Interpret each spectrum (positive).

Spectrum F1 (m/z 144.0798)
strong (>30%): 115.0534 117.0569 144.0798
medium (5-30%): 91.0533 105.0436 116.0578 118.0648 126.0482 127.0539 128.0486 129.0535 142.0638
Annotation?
Ion formula C10H10N+; adduct and structure open. Class: Indoles and derivatives. tR 77 s.
Peaks: 91.0533 C7H7+ loss of C3H3N; 115.0534 C9H7+ loss of CH3N; 117.0569 C8H7N+•; 118.0648 C8H8N+ loss of C2H2; 127.0539 C10H7+ loss of NH3; 128.0486 C9H6N+ loss of CH4; 144.0798 C10H10N+ (precursor)

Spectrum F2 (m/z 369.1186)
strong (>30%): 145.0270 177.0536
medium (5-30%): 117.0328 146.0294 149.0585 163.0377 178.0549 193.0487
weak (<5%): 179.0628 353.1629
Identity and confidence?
[M+H]+ of C17H20O9: 3-O-Feruloylquinic acid, COc1cc(C=CC(=O)OC2CC(O)(C(=O)O)CC(O)C2O)ccc1O, or an isomer much like it. Class: Organooxygen compounds. tR 143 s.
Chance of each structure for C17H20O9 [M+H]+: 3-O-Feruloylquinic acid, COc1cc(C=CC(=O)OC2CC(O)(C(=O)O)CC(O)C2O)ccc1O: 0.34; COc1ccc(C=CC(=O)OC2CC(O)(C(=O)O)CC(O)C2O)cc1O: 0.08; 4-Feruloylquinic acid, COc1cc(C=CC(=O)OC2C(O)CC(O)(C(=O)O)CC2O)ccc1O: 0.04; something else: 0.54
Peaks: 117.0328 C8H5O+; 145.0270 C9H5O2+; 149.0585 C9H9O2+; 163.0377 C9H7O3+; 177.0536 C10H9O3+; 193.0487 C10H9O4+

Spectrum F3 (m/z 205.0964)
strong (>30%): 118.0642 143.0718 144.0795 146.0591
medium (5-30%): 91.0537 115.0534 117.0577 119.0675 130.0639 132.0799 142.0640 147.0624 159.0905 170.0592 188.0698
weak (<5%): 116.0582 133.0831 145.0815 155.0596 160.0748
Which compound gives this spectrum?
Level 2: Tryptophan | C11H12N2O2 | [M+H]+ | NC(Cc1c[nH]c2ccccc12)C(=O)O. Class: Indoles and derivatives. tR 56 s.
Peaks: 91.0537 C7H7+; 115.0534 C9H7+ loss of C2H6N2O2; 117.0577 C8H7N+•; 118.0642 C8H8N+ from *c1c[nH]c2ccccc12; 130.0639 C9H8N+ indolylmethyl (quinolinium); 132.0799 C9H10N+ from *Cc1c[nH]c2ccccc12; 142.0640 C10H8N+ loss of CH5NO2; 143.0718 C10H9N+•; 144.0795 C10H10N+ loss of CH3NO2; 146.0591 C9H8NO+ loss of C2H5NO; 159.0905 C10H11N2+ tryptophan immonium; 170.0592 C11H8NO+ loss of H2O + NH3; 188.0698 C11H10NO2+ loss of NH3

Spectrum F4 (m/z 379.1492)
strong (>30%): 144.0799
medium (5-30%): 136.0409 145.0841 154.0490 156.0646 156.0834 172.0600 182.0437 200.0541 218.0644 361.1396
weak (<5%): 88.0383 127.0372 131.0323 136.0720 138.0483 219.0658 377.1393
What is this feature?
C18H23N2O7+; most likely C18H22N2O7 as [M+H]+. No structure assigned. tR 112 s.
Peaks: 88.0383 C3H6NO2+; 144.0799 C10H10N+; 154.0490 C7H8NO3+; 156.0646 C7H10NO3+; 172.0600 C7H10NO4+; 182.0437 C8H8NO4+; 200.0541 C8H10NO5+; 218.0644 C8H12NO6+; 361.1396 C18H21N2O6+ loss of H2O

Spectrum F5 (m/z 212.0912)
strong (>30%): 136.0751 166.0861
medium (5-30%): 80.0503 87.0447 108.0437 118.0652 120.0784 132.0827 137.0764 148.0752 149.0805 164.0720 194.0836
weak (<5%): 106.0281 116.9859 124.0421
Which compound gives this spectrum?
C10H14NO4+; most likely C10H13NO4 as [M+H]+. No structure assigned. tR 155 s.
Chance of each structure for C10H13NO4 [M+H]+: 4-[2-formyl-5-(hydroxymethyl)pyrrol-1-yl]butanoic acid, O=Cc1ccc(CO)n1CCCC(=O)O: 0.33; 2-[2-formyl-5-(hydroxymethyl)pyrrol-1-yl]butanoic acid, CCC(C(=O)O)n1c(C=O)ccc1CO: 0.04; something else: 0.63
Peaks: 87.0447 C4H7O2+; 106.0281 C6H4NO+; 108.0437 C6H6NO+; 118.0652 C8H8N+ loss of C2H6O4; 136.0751 C8H10NO+ loss of C2H4O3; 148.0752 C9H10NO+ loss of CH2O2 + H2O; 166.0861 C9H12NO2+ loss of CH2O2

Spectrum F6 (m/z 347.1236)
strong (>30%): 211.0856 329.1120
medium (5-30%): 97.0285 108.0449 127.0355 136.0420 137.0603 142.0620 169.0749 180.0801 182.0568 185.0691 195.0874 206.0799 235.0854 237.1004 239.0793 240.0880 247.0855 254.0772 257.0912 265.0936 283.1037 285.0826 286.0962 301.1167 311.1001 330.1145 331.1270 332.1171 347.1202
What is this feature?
C17H19N2O6+; most likely C17H18N2O6 as [M+H]+. No structure assigned. tR 161 s.
Peaks: 97.0285 C5H5O2+; 108.0449 C6H6NO+; 169.0749 C11H9N2+; 180.0801 C13H10N+; 185.0691 C11H9N2O+; 195.0874 C10H13NO3+•; 206.0799 C11H12NO3+; 211.0856 C13H11N2O+; 235.0854 C15H11N2O+; 237.1004 C15H13N2O+; 239.0793 C14H11N2O2+; 247.0855 C16H11N2O+; 257.0912 C14H13N2O3+ loss of C3H6O3; 283.1037 C13H17NO6+•; 301.1167 C16H17N2O4+ loss of CH2O2; 311.1001 C17H15N2O4+ loss of 2 H2O; 329.1120 C17H17N2O5+ loss of H2O; 347.1202 C17H19N2O6+ (precursor)

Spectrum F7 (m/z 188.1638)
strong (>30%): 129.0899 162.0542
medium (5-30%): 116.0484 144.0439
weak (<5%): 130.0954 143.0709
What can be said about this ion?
Ion formula C10H22NO2+; adduct and structure open. tR 87 s.
Chance of each structure for C10H22NO2 [M]+: trimethyl(2-pentanoyloxyethyl)azanium, CCCCC(=O)OCC[N+](C)(C)C: 0.06; trimethyl-[2-(3-methylbutanoyloxy)ethyl]azanium, CC(C)CC(=O)OCC[N+](C)(C)C: 0.06; something else: 0.88
Peaks: 129.0899 C7H13O2+ loss of C3H9N

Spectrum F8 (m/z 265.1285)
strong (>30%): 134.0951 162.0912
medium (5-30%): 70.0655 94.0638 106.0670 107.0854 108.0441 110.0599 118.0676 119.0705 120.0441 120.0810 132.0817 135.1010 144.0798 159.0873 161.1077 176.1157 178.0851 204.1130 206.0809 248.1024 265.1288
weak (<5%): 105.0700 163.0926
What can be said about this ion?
Level 4: C12H16N4O3 | [M+H]+. tR 88 s.
Peaks: 70.0655 C4H8N+; 94.0638 C6H8N+; 105.0700 C8H9+; 107.0854 C8H11+; 108.0441 C6H6NO+; 110.0599 C6H8NO+; 119.0705 C5H11O3+; 120.0441 C7H6NO+; 120.0810 C8H10N+; 134.0951 C9H12N+; 144.0798 C10H10N+; 159.0873 C5H11N4O2+; 161.1077 C10H13N2+; 162.0912 C10H12NO+; 178.0851 C10H12NO2+ loss of C2H5N3O; 204.1130 C11H14N3O+ loss of CH3NO2; 206.0809 C11H12NO3+ loss of CH5N3; 248.1024 C12H14N3O3+ loss of NH3; 265.1288 C12H17N4O3+ (precursor)

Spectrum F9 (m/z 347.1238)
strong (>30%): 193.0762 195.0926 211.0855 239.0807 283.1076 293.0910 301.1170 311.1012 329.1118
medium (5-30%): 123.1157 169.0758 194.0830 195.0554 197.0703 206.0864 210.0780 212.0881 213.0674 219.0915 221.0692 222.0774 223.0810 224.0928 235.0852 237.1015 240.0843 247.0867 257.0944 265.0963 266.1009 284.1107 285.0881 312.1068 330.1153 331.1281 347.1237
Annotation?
C17H19N2O6+; most likely C17H18N2O6 as [M+H]+. No structure assigned. tR 166 s.
Chance of each structure for C17H18N2O6 [M+H]+: O=C(O)c1cc2c([nH]c3ccccc32)c(C(O)CC(O)C(O)CO)n1 (in silico): 0.14; something else: 0.86
Peaks: 123.1157 C9H15+; 169.0758 C11H9N2+; 193.0762 C13H9N2+; 195.0554 C12H7N2O+; 197.0703 C12H9N2O+; 210.0780 C13H10N2O+•; 211.0855 C13H11N2O+; 219.0915 C15H11N2+; 221.0692 C14H9N2O+; 222.0774 C14H10N2O+•; 235.0852 C15H11N2O+; 237.1015 C15H13N2O+; 239.0807 C14H11N2O2+; 247.0867 C16H11N2O+; 265.0963 C16H13N2O2+ loss of CH6O4; 283.1076 C16H15N2O3+ loss of CH2O2 + H2O; 293.0910 C17H13N2O3+ loss of 3 H2O; 301.1170 C16H17N2O4+ loss of CH2O2; 311.1012 C17H15N2O4+ loss of 2 H2O; 329.1118 C17H17N2O5+ loss of H2O; 347.1237 C17H19N2O6+ (precursor)

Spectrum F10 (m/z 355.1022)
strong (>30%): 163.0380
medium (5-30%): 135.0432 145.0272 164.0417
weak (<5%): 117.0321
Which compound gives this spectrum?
Level 2: Chlorogenic Acid | C16H18O9 | [M+H]+ | O=C(C=Cc1ccc(O)c(O)c1)OC1CC(O)(C(=O)O)CC(O)C1O Ambiguous: Cryptochlorogenic acid (O=C(C=Cc1ccc(O)c(O)c1)OC1C(O)CC(O)(C(=O)O)CC1O) fits too. (Organooxygen compounds). tR 127 s.
Peaks: 117.0321 C8H5O+; 135.0432 C8H7O2+; 145.0272 C9H5O2+; 163.0380 C9H7O3+

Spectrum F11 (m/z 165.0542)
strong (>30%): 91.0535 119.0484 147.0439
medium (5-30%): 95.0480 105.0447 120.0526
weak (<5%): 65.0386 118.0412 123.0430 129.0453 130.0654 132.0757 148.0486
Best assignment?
Ion formula C9H9O3+; adduct and structure open. Class: Cinnamic acids and derivatives. tR 116 s.
Peaks: 91.0535 C7H7+ loss of C2H2O3; 95.0480 C6H7O+ loss of C3H2O2; 119.0484 C8H7O+ loss of CH2O2; 147.0439 C9H7O2+ loss of H2O

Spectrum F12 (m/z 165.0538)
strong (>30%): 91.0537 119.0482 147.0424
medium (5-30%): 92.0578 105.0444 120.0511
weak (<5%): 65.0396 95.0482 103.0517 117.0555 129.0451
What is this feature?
Ion formula C9H9O3+; adduct and structure open. Class: Cinnamic acids and derivatives. tR 118 s.
Peaks: 91.0537 C7H7+ loss of C2H2O3; 95.0482 C6H7O+ loss of C3H2O2; 119.0482 C8H7O+ loss of CH2O2; 147.0424 C9H7O2+ loss of H2O

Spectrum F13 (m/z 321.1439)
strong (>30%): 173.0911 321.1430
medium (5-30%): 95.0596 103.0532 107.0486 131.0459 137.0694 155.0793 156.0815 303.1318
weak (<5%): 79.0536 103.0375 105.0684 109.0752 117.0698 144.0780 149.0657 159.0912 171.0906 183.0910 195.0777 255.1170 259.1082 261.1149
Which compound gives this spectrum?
Ion formula C16H21N2O5+; adduct and structure open. tR 59 s.
Peaks: 79.0536 C6H7+; 95.0596 C5H7N2+; 103.0375 C4H7O3+; 103.0532 C8H7+; 105.0684 C8H9+; 107.0486 C7H7O+; 109.0752 C6H9N2+; 117.0698 C9H9+; 137.0694 C7H9N2O+; 155.0793 C7H11N2O2+; 159.0912 C10H11N2+; 171.0906 C11H11N2+; 173.0911 C7H13N2O3+; 183.0910 C12H11N2+; 195.0777 C14H11O+; 259.1082 C14H15N2O3+ loss of C2H6O2; 303.1318 C16H19N2O4+ loss of H2O; 321.1430 C16H21N2O5+ (precursor)

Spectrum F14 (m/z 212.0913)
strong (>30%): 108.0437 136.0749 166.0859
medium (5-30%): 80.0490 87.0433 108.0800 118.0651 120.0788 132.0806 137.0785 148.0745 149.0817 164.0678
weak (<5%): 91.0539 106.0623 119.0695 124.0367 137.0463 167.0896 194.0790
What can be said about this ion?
C10H14NO4+; most likely C10H13NO4 as [M+H]+. No structure assigned. tR 149 s.
Chance of each structure for C10H13NO4 [M+H]+: 4-[2-formyl-5-(hydroxymethyl)pyrrol-1-yl]butanoic acid, O=Cc1ccc(CO)n1CCCC(=O)O: 0.33; 2-[2-formyl-5-(hydroxymethyl)pyrrol-1-yl]butanoic acid, CCC(C(=O)O)n1c(C=O)ccc1CO: 0.04; something else: 0.63
Peaks: 80.0490 C5H6N+; 87.0433 C4H7O2+; 108.0437 C6H6NO+; 108.0800 C7H10N+; 118.0651 C8H8N+ loss of C2H6O4; 120.0788 C8H10N+ loss of C2H4O4; 132.0806 C9H10N+ loss of CH4O4; 136.0749 C8H10NO+ loss of C2H4O3; 148.0745 C9H10NO+ loss of CH2O2 + H2O; 166.0859 C9H12NO2+ loss of CH2O2

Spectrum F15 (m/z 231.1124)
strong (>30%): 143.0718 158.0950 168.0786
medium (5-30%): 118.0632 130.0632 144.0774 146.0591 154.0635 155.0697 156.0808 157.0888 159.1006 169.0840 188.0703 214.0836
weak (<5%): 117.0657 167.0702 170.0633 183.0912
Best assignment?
Putatively Tetrahydroharman-3-carboxylic acid (C13H14N2O2, [M+H]+): c1ccc2c3c([nH]c2c1)C(C)NC(C(=O)O)C3. Belongs to Harmala alkaloids. tR 113 s.
Peaks: 117.0657 C4H9N2O2+; 118.0632 C8H8N+; 130.0632 C9H8N+ indolylmethyl (quinolinium); 143.0718 C10H9N+•; 146.0591 C9H8NO+ loss of C4H7NO; 154.0635 C11H8N+ loss of C2H7NO2; 156.0808 C11H10N+ loss of C2H5NO2; 157.0888 C11H11N+•; 158.0950 C11H12N+ loss of C2H3NO2; 168.0786 C12H10N+ loss of CH5NO2; 188.0703 C11H10NO2+ loss of C2H5N; 214.0836 C13H12NO2+ loss of NH3

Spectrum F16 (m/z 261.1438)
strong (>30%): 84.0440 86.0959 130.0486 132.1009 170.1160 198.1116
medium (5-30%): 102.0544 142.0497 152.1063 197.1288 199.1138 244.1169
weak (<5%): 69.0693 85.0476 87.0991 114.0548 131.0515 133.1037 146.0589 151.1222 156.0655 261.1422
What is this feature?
C11H20N2O5, [M+H]+: gamma-Glutamylleucine or an isomer (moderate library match). O=C(O)C(CC(C)C)NC(=O)CCC(N)C(=O)O. Compound class: Carboxylic acids and derivatives. tR 58 s.
Peaks: 69.0693 C5H9+; 84.0440 C4H6NO+; 86.0959 C5H12N+; 114.0548 C5H8NO2+; 130.0486 C5H8NO3+; 132.1009 C6H14NO2+; 142.0497 C6H8NO3+; 152.1063 C9H14NO+; 170.1160 C9H16NO2+ loss of C2H5NO3; 197.1288 C10H17N2O2+ loss of CH2O2 + H2O; 198.1116 C10H16NO3+ loss of CH5NO2; 261.1422 C11H21N2O5+ (precursor)

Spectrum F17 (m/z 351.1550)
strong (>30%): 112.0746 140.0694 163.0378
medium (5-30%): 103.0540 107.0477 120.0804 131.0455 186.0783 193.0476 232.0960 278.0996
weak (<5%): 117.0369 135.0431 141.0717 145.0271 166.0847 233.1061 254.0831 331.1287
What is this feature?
C17H23N2O6+; most likely C17H22N2O6 as [M+H]+. No structure assigned. Class: Carboxylic acids and derivatives. tR 147 s.
Peaks: 103.0540 C8H7+; 107.0477 C7H7O+; 112.0746 C6H10NO+; 120.0804 C8H10N+; 131.0455 C4H7N2O3+; 135.0431 C8H7O2+; 140.0694 C7H10NO2+; 163.0378 C9H7O3+; 186.0783 C11H10N2O+•; 193.0476 C10H9O4+; 232.0960 C13H14NO3+; 278.0996 C14H16NO5+ loss of C3H7NO

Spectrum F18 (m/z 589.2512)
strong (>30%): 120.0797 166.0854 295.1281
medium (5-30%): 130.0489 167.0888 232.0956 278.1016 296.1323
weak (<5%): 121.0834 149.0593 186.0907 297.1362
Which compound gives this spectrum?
Ion formula C28H37N4O10+; adduct and structure open. Class: Carboxylic acids and derivatives. tR 92 s.
Peaks: 120.0797 C8H10N+; 130.0489 C5H8NO3+; 166.0854 C9H12NO2+; 232.0956 C13H14NO3+; 278.1016 C14H16NO5+; 295.1281 C14H19N2O5+

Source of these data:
Source given for the study: food metagenome
Mass spectrometer: maXis
Sample: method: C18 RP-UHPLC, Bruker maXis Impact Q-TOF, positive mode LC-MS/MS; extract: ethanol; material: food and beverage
Project: Global Foodomics dataset 3500
Accession: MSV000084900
